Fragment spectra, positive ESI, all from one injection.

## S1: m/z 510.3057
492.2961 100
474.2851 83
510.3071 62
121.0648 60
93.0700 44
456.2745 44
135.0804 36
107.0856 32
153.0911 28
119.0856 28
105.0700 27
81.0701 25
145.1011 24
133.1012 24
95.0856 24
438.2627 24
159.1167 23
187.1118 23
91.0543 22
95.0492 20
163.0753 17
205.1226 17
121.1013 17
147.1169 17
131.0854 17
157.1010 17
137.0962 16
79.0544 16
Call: Ion formula C27H44NO8+; adduct and structure open. It comes off at 508 s.
Peaks:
79.0544 C6H7+
81.0701 C6H9+
91.0543 C7H7+
93.0700 C7H9+
95.0492 C6H7O+
95.0856 C7H11+
105.0700 C8H9+
107.0856 C8H11+
119.0856 C9H11+
121.0648 C8H9O+
121.1013 C9H13+
131.0854 C10H11+
135.0804 C9H11O+
137.0962 C9H13O+
145.1011 C11H13+
147.1169 C11H15+
153.0911 C9H13O2+
157.1010 C12H13+
159.1167 C12H15+
163.0753 C10H11O2+
187.1118 C13H15O+
205.1226 C13H17O2+
438.2627 C24H38O7+•
456.2745 C27H38NO5+ (loss of 3 H2O)
474.2851 C27H40NO6+ (loss of 2 H2O)
492.2961 C27H42NO7+ (loss of H2O)
510.3071 C27H44NO8+ (precursor)

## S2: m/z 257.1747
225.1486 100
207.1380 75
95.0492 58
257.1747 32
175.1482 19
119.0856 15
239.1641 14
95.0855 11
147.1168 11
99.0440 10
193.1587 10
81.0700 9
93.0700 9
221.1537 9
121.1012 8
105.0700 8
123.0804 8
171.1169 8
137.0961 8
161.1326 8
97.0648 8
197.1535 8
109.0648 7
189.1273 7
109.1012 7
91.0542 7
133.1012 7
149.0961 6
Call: Ion formula C14H25O4+; adduct and structure open. Likely class: Fatty Acyls. It comes off at 510 s.
Peaks:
81.0700 C6H9+
91.0542 C7H7+
93.0700 C7H9+
95.0492 C6H7O+
95.0855 C7H11+
97.0648 C6H9O+
99.0440 C5H7O2+
105.0700 C8H9+
109.0648 C7H9O+
109.1012 C8H13+
119.0856 C9H11+
121.1012 C9H13+
123.0804 C8H11O+
137.0961 C9H13O+
147.1168 C11H15+
161.1326 C12H17+ (loss of C2H8O4)
171.1169 C13H15+ (loss of CH10O4)
175.1482 C13H19+ (loss of CH6O4)
189.1273 C13H17O+ (loss of CH8O3)
193.1587 C13H21O+ (loss of CH2O2 + H2O)
197.1535 C12H21O2+ (loss of C2H4O2)
207.1380 C13H19O2+ (loss of CH6O2)
221.1537 C14H21O2+ (loss of 2 H2O)
225.1486 C13H21O3+ (loss of CH4O)
239.1641 C14H23O3+ (loss of H2O)
257.1747 C14H25O4+ (precursor)

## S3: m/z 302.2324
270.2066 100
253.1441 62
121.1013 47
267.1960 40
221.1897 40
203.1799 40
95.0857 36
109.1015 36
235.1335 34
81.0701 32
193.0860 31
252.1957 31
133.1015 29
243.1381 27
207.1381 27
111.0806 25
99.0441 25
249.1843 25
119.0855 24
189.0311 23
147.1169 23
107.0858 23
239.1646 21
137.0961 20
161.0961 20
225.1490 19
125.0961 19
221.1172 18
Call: Ion formula C16H32NO4+; adduct and structure open. It comes off at 508 s.
Peaks:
81.0701 C6H9+
95.0857 C7H11+
99.0441 C5H7O2+
107.0858 C8H11+
109.1015 C8H13+
111.0806 C7H11O+
119.0855 C9H11+
121.1013 C9H13+
125.0961 C8H13O+
137.0961 C9H13O+
147.1169 C11H15+
161.0961 C11H13O+
203.1799 C15H23+ (loss of CH9NO4)
207.1381 C13H19O2+ (loss of C3H13NO2)
221.1897 C15H25O+ (loss of CH7NO3)
225.1490 C13H21O3+ (loss of C3H11NO)
239.1646 C14H23O3+ (loss of C2H9NO)
249.1843 C16H25O2+ (loss of 2 H2O + NH3)
252.1957 C15H26NO2+ (loss of CH6O2)
267.1960 C16H27O3+ (loss of H2O + NH3)
270.2066 C15H28NO3+ (loss of CH4O)

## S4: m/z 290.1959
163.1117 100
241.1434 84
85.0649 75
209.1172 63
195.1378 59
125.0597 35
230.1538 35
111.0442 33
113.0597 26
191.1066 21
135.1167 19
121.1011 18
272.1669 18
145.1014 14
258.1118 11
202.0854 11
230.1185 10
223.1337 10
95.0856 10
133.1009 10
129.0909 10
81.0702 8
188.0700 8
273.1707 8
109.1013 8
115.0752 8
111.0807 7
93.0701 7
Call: Likely formula C14H24O5 ([M+NH4]+, ion C14H28NO5+). It comes off at 507 s.
Peaks:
81.0702 C6H9+
85.0649 C5H9O+
93.0701 C7H9+
95.0856 C7H11+
109.1013 C8H13+
111.0442 C6H7O2+
111.0807 C7H11O+
113.0597 C6H9O2+
115.0752 C6H11O2+
121.1011 C9H13+
125.0597 C7H9O2+
129.0909 C7H13O2+
135.1167 C10H15+
145.1014 C11H13+
163.1117 C11H15O+
191.1066 C12H15O2+ (loss of C2H13NO3)
195.1378 C12H19O2+ (loss of C2H9NO3)
209.1172 C12H17O3+ (loss of C2H11NO2)
223.1337 C13H19O3+ (loss of CH9NO2)
241.1434 C13H21O4+ (loss of CH7NO)

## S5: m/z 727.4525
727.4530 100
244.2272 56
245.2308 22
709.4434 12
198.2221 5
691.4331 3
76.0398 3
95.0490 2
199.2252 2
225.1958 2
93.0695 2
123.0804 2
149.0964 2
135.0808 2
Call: Not annotated. It comes off at 507 s.

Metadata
Source given for the study: Ocean Environmental Samples
Instrument: Q Exactive
Study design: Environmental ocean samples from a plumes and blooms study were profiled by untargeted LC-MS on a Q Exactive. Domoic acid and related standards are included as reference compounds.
Sample metadata: method: Q Exactive LC-MS
Project: 220420 PlumesBlooms EnvMetabOrbi
